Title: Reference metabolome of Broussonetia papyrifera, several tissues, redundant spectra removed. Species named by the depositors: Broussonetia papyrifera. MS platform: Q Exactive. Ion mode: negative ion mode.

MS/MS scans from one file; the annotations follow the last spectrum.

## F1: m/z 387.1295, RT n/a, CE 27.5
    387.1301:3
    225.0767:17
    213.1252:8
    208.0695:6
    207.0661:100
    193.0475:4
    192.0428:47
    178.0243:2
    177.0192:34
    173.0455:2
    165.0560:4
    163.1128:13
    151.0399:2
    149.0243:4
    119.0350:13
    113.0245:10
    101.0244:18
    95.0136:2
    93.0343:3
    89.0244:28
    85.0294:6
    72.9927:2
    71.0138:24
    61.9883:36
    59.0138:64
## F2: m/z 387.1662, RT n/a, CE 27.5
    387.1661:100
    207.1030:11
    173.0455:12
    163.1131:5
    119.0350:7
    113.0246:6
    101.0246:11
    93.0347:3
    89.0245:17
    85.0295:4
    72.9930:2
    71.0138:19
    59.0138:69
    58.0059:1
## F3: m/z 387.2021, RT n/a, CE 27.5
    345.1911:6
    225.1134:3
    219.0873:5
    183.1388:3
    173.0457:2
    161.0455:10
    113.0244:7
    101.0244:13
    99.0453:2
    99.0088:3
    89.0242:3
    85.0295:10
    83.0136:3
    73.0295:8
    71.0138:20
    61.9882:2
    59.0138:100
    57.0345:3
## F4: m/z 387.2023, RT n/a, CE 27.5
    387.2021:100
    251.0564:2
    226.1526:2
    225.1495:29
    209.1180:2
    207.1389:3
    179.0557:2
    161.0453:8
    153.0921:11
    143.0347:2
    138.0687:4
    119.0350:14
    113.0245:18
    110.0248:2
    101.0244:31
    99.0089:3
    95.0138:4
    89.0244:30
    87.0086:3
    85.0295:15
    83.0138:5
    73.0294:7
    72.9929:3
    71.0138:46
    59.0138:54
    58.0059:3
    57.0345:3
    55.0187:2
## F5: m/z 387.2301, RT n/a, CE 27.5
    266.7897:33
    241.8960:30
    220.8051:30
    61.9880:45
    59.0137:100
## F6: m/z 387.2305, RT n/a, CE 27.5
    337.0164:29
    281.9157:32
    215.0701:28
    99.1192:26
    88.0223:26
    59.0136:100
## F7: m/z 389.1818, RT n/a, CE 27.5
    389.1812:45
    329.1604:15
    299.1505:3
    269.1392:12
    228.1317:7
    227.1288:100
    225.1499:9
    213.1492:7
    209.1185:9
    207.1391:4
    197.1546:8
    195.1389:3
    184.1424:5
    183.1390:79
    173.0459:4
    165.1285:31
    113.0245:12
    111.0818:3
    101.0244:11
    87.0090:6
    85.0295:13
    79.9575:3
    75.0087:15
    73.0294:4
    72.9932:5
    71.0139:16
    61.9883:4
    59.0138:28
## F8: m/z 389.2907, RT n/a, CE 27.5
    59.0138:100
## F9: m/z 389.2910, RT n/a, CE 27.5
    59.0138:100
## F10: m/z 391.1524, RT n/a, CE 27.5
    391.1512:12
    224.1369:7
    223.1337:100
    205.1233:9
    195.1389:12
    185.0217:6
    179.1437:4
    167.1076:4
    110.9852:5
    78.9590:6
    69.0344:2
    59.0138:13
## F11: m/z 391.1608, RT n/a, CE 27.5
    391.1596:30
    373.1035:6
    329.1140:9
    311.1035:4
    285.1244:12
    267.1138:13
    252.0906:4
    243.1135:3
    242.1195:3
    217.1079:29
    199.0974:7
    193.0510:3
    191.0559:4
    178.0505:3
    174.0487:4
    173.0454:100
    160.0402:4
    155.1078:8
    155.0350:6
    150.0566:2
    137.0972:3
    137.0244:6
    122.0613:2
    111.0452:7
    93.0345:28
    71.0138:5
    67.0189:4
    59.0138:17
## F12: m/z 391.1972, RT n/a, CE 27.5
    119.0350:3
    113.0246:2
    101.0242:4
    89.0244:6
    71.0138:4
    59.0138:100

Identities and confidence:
F1 (387.1295): Ion formula C17H23O10-; adduct and structure open. (p = 1.00).
Peaks:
387.1301 precursor
225.0767 C11H13O5-
207.0661 C11H11O4-
192.0428 C10H8O4-•
177.0192 C9H5O4-
163.1128 C11H15O-
119.0350 C4H7O4-
113.0245 C5H5O3-
101.0244 C4H5O3-
89.0244 C3H5O3-
85.0294 C4H5O2-
71.0138 C3H3O2-
59.0138 C2H3O2-
F2 (387.1662): C18H27O9-; most likely C18H28O9 as [M-H]-. No structure assigned. Likely class: Fatty Acyls.
Peaks:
387.1661 precursor
207.1030 C12H15O3-
173.0455 C7H9O5-
163.1131 C11H15O-
119.0350 C4H7O4-
113.0246 C5H5O3-
101.0246 C4H5O3-
93.0347 C6H5O-
89.0245 C3H5O3-
85.0295 C4H5O2-
71.0138 C3H3O2-
59.0138 C2H3O2-
Candidates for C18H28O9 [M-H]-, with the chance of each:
12:4+3O fatty acyl hexoside, O=C(O)CC1CCC(=O)C1CC=CCCOC1OC(CO)C(O)C(O)C1O: 30%
CC=CC(CC1C(=O)CCC1CC(=O)O)OC1OC(CO)C(O)C(O)C1O: 7%
beta-Glucopyranosyl-11-hydroxyjasmonic acid, CC(C=CCC1C(=O)CCC1CC(=O)O)OC1OC(CO)C(O)C(O)C1O: 5%
O=C(O)CC1CCC(=O)C1CC=CCCOC1C(CO)OC(O)C(O)C1O: 4%
CCC=CCC1C(=O)CC(OC2OC(CO)C(O)C(O)C2O)C1CC(=O)O: 4%
not listed: 50%
F3 (387.2021): C19H31O8-; most likely C19H32O8 as [M-H]-. No structure assigned. (p = 0.97).
Peaks:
219.0873 C9H15O6-
161.0455 C6H9O5-
113.0244 C5H5O3-
101.0244 C4H5O3-
85.0295 C4H5O2-
73.0295 C3H5O2-
71.0138 C3H3O2-
59.0138 C2H3O2-
F4 (387.2023): C19H31O8-; most likely C19H32O8 as [M-H]-. No structure assigned. (p = 0.98).
Peaks:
387.2021 precursor
225.1495 C13H21O3-
207.1389 C13H19O2-
161.0453 C6H9O5-
153.0921 C9H13O2-
119.0350 C4H7O4-
113.0245 C5H5O3-
101.0244 C4H5O3-
99.0089 C4H3O3-
95.0138 C5H3O2-
89.0244 C3H5O3-
87.0086 C3H3O3-
85.0295 C4H5O2-
83.0138 C4H3O2-
73.0294 C3H5O2-
72.9929 C2HO3-
71.0138 C3H3O2-
59.0138 C2H3O2-
57.0345 C3H5O-
F5 (387.2301): No confident match or formula.
F6 (387.2305): No annotation.
F7 (389.1818): Ion formula C18H29O9-; adduct and structure open. (p = 1.00).
Peaks:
389.1812 precursor
227.1288 C12H19O4-
225.1499 C13H21O3-
209.1185 C12H17O3-
207.1391 C13H19O2-
197.1546 C12H21O2-
183.1390 C11H19O2-
173.0459 C7H9O5-
165.1285 C11H17O-
113.0245 C5H5O3-
101.0244 C4H5O3-
87.0090 C3H3O3-
85.0295 C4H5O2-
75.0087 C2H3O3-
72.9932 C2HO3-
71.0139 C3H3O2-
59.0138 C2H3O2-
F8 (389.2907): Ion formula C21H41O6-; adduct and structure open.
Peaks:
59.0138 C2H3O2-
F9 (389.2910): Ion formula C21H41O6-; adduct and structure open.
Peaks:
59.0138 C2H3O2-
F10 (391.1524): Not annotated.
F11 (391.1608): Ion formula C17H27O10-; adduct and structure open.
Peaks:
391.1596 precursor
217.1079 C10H17O5-
199.0974 C10H15O4-
173.0454 C7H9O5-
155.1078 C9H15O2-
155.0350 C7H7O4-
137.0244 C7H5O3-
111.0452 C6H7O2-
93.0345 C6H5O-
71.0138 C3H3O2-
67.0189 C4H3O-
59.0138 C2H3O2-
F12 (391.1972): Ion formula C18H31O9-; adduct and structure open. Likely class: Fatty Acyls. (p = 1.00).
Peaks:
89.0244 C3H5O3-
71.0138 C3H3O2-
59.0138 C2H3O2-
